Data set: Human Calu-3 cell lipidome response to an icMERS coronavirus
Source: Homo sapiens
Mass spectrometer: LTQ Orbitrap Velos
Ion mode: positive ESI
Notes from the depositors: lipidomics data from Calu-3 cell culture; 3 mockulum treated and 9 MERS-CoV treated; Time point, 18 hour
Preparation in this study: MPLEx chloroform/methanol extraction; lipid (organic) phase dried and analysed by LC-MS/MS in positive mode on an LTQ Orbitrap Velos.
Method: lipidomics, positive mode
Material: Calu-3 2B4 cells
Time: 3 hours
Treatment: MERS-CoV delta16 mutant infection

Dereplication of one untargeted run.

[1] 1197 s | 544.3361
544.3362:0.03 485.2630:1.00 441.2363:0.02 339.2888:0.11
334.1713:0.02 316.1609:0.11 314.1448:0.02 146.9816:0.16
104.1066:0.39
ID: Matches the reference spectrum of LPC 18:1: C26H52NO7P, ion [M+Na]+. Belongs to lysophosphatidylcholine.

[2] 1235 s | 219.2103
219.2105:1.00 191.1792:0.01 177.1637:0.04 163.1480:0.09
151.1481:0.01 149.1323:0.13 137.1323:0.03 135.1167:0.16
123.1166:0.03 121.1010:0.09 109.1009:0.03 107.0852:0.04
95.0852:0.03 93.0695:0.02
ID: Composition C16H27+; not identified further. Confidence 1.00.

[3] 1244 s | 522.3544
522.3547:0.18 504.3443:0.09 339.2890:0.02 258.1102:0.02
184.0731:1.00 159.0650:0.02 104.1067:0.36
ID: Level 3: LPC 18:1 | C26H52NO7P | [M+H]+.

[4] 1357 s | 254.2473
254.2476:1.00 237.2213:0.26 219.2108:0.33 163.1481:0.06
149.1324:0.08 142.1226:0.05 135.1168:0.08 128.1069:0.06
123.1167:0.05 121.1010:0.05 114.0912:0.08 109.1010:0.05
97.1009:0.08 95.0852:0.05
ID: Ion C16H32NO+, likely [M+H]+ of C16H31NO; structure open. Class: Fatty Acyls. Confidence 0.91.

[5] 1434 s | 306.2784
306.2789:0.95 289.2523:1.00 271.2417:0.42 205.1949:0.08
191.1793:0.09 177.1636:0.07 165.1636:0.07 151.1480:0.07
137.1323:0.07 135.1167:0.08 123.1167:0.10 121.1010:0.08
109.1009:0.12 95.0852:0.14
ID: Composition C20H36NO+; not identified further. Confidence 1.00.

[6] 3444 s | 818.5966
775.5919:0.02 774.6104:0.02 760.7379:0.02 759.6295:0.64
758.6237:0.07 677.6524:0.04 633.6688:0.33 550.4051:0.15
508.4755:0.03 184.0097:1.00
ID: Not annotated.

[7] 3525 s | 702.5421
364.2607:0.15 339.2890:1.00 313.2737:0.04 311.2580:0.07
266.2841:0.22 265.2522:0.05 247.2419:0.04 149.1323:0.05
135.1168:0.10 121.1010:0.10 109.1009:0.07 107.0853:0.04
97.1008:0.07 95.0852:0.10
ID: Ion C39H77NO7P+, likely [M+H]+ of C39H76NO7P; structure open. Class: Glycerophospholipids. Confidence 0.98.

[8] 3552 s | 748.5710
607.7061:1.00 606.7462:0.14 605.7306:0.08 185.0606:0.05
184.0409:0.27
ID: Unknown.

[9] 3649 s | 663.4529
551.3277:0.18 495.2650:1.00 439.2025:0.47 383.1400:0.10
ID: C42H63O4P, seen as [M+H]+. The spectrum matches Tris(2,4-di-tert-butylphenyl)phosphate, CC(C)(C)c1ccc(OP(=O)(Oc2ccc(C(C)(C)C)cc2C(C)(C)C)Oc2ccc(C(C)(C)C)cc2C(C)(C)C)c(C(C)(C)C)c1 (MSI level 2). (Organic acids and derivatives / Organic phosphoric acids and derivatives)

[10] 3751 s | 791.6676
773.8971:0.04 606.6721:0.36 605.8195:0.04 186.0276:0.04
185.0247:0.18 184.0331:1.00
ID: No annotation.

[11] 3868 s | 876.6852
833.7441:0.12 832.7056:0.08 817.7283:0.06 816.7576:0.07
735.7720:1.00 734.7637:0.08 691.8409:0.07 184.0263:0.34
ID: Unassigned.

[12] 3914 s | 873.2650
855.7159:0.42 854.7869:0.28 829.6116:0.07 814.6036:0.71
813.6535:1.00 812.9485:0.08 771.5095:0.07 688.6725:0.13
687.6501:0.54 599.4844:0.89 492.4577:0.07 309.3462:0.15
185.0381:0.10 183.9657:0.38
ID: Unknown.

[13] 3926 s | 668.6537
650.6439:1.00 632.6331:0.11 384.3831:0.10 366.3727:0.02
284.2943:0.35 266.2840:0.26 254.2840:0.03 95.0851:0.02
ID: Ion C42H86NO4+, likely [M+H]+ of C42H85NO4; structure open. Class: Sphingolipids. Confidence 1.00.

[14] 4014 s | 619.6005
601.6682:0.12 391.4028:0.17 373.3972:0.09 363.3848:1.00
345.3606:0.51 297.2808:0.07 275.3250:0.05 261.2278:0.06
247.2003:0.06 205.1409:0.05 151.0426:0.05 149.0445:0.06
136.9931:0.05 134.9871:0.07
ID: No confident match or formula.

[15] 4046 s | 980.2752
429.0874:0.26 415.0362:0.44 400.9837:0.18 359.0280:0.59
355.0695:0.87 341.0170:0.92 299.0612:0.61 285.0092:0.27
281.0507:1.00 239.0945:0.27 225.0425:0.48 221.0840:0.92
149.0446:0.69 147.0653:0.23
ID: No annotation.

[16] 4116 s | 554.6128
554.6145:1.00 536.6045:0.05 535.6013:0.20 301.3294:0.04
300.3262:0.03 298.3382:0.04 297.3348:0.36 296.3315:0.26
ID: Unknown.

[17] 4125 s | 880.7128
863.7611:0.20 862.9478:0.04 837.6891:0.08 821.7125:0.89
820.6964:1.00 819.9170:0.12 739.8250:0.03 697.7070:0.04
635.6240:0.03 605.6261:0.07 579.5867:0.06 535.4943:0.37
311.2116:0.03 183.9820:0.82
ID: Unassigned.

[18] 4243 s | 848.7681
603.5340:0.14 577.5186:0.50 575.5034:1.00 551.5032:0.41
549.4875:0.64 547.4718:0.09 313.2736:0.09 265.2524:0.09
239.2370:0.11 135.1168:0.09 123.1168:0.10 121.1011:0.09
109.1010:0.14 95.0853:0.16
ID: Lipid: TG 50:2 (C53H98O6, [M+NH4]+).

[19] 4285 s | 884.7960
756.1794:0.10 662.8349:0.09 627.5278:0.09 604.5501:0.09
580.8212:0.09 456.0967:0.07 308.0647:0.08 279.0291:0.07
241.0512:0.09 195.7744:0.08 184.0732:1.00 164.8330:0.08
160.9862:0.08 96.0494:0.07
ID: Not annotated.
